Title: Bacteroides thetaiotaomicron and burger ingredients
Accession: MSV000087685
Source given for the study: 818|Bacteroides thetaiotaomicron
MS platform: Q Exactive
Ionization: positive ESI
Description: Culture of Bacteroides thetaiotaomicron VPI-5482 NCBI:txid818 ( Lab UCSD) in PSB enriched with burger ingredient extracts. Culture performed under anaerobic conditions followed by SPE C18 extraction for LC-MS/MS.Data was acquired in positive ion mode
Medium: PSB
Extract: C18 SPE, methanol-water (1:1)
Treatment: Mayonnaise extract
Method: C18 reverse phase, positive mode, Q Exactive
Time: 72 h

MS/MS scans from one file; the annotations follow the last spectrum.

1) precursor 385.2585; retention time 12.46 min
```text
  79.055=57 [C6H7+]
  81.070=69 [C6H9+]
  109.065=785 [C7H9O+]
  125.060=41 [C7H9O2+]
  137.060=96 [C8H9O2+]
  153.055=152 [C8H9O3+]
  155.071=47 [C8H11O3+]
  171.066=60 [C8H11O4+]
  181.050=999 [C9H9O4+]
  199.060=99 [C9H11O5+]
  255.123=115 [C13H19O5+]
```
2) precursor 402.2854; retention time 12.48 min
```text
  109.065=503 [C7H9O+]
  137.060=61 [C8H9O2+]
  153.055=99 [C8H9O3+]
  181.050=999 [C9H9O4+]
  199.060=130 [C9H11O5+]
  255.123=262
  311.186=139
```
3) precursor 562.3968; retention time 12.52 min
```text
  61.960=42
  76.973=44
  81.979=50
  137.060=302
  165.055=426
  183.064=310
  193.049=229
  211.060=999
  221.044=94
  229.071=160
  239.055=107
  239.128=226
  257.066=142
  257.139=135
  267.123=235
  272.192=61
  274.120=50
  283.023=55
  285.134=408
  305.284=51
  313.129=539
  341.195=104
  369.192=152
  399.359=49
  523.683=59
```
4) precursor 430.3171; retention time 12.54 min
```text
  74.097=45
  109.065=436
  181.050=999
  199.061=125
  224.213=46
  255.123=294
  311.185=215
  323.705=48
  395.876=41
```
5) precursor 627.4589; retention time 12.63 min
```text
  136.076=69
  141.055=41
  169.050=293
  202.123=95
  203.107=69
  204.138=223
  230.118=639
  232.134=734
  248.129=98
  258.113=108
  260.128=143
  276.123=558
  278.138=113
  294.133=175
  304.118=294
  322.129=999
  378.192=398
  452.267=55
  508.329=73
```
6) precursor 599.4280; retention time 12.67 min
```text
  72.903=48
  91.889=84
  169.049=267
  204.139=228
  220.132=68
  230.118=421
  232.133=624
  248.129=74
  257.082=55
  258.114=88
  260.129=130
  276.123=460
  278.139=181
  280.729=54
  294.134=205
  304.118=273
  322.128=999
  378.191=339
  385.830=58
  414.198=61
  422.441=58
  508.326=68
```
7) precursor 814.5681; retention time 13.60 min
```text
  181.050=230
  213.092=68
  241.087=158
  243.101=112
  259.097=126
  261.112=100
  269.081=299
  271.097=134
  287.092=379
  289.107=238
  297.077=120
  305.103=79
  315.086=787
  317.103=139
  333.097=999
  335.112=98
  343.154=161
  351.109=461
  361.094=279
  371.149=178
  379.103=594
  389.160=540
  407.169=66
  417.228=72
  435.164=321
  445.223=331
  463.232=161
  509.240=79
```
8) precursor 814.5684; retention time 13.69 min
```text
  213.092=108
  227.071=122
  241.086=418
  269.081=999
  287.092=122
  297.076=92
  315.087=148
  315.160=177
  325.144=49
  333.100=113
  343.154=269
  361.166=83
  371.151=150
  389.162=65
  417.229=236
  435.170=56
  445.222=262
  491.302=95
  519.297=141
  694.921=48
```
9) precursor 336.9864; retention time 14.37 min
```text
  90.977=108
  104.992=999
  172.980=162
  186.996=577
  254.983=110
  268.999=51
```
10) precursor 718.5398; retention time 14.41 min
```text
  55.055=218 [C4H7+]
  57.070=623 [C4H9+]
  67.055=402 [C5H7+]
  69.070=462 [C5H9+]
  71.086=459 [C5H11+]
  79.054=76 [C6H7+]
  81.070=620 [C6H9+]
  83.086=454 [C6H11+]
  85.101=237 [C6H13+]
  93.070=129 [C7H9+]
  95.086=999 [C7H11+]
  97.101=342 [C7H13+]
  107.086=68 [C8H11+]
  109.101=560 [C8H13+]
  111.117=72 [C8H15+]
  121.101=200 [C9H13+]
  123.117=165 [C9H15+]
  135.116=149 [C10H15+]
  137.133=50 [C10H17+]
  149.133=70 [C11H17+]
  151.149=50 [C11H19+]
  239.237=53 [C16H31O+]
  265.254=124 [C18H33O+]
  282.279=59 [C18H36NO+]
  308.296=143
  313.274=77 [C19H37O3+]
  339.290=47 [C21H39O3+]
  577.520=661 [C37H69O4+]
```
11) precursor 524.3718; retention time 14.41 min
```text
  60.081=40 [C3H10N+]
  86.097=193 [C5H12N+]
  104.107=895 [C5H14NO+]
  125.000=60 [C2H6O4P+]
  184.074=999 [C5H15NO4P+]
  524.371=83 [precursor]
```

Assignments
1 (385.2585): Likely formula C21H36O6 ([M+H]+, ion C21H37O6+).
Ranked candidates for C21H36O6 [M+H]+: tributyl cyclohexane-1,2,3-tricarboxylate, CCCCOC(=O)C1CCCC(C(=O)OCCCC)C1C(=O)OCCCC (0.22) | tributyl cyclohexane-1,2,4-tricarboxylate, CCCCOC(=O)C1CCC(C(=O)OCCCC)C(C(=O)OCCCC)C1 (0.15) | tris(2-methylpropyl) cyclohexane-1,2,3-tricarboxylate, CC(C)COC(=O)C1CCCC(C(=O)OCC(C)C)C1C(=O)OCC(C)C (0.09) | tributyl cyclohexane-1,3,5-tricarboxylate, CCCCOC(=O)C1CC(C(=O)OCCCC)CC(C(=O)OCCCC)C1 (0.06) | tris(2-methylpropyl) cyclohexane-1,2,4-tricarboxylate, CC(C)COC(=O)C1CCC(C(=O)OCC(C)C)C(C(=O)OCC(C)C)C1 (0.06) | none of these (0.42)
2 (402.2854): Likely formula C21H36O6 ([M+NH4]+, ion C21H40NO6+).
Ranked candidates for C21H36O6 [M+NH4]+: tributyl cyclohexane-1,2,4-tricarboxylate, CCCCOC(=O)C1CCC(C(=O)OCCCC)C(C(=O)OCCCC)C1 (0.22) | tributyl cyclohexane-1,2,3-tricarboxylate, CCCCOC(=O)C1CCCC(C(=O)OCCCC)C1C(=O)OCCCC (0.13) | tributyl cyclohexane-1,3,5-tricarboxylate, CCCCOC(=O)C1CC(C(=O)OCCCC)CC(C(=O)OCCCC)C1 (0.11) | tris(2-methylpropyl) cyclohexane-1,2,3-tricarboxylate, CC(C)COC(=O)C1CCCC(C(=O)OCC(C)C)C1C(=O)OCC(C)C (0.09) | tris(2-methylpropyl) cyclohexane-1,3,5-tricarboxylate, CC(C)COC(=O)C1CC(C(=O)OCC(C)C)CC(C(=O)OCC(C)C)C1 (0.07) | none of these (0.38)
3 (562.3968): No confident match or formula.
4 (430.3171): No annotation.
5 (627.4589): Unassigned.
6 (599.4280): Unknown.
7 (814.5681): Unknown.
8 (814.5684): Unassigned.
9 (336.9864): Not annotated.
10 (718.5398): Level 3: PE 34:1 | C39H76NO8P | [M+H]+.
11 (524.3718): lysophosphatidylcholine; LPC 18:0; C26H54NO7P; [M+H]+.
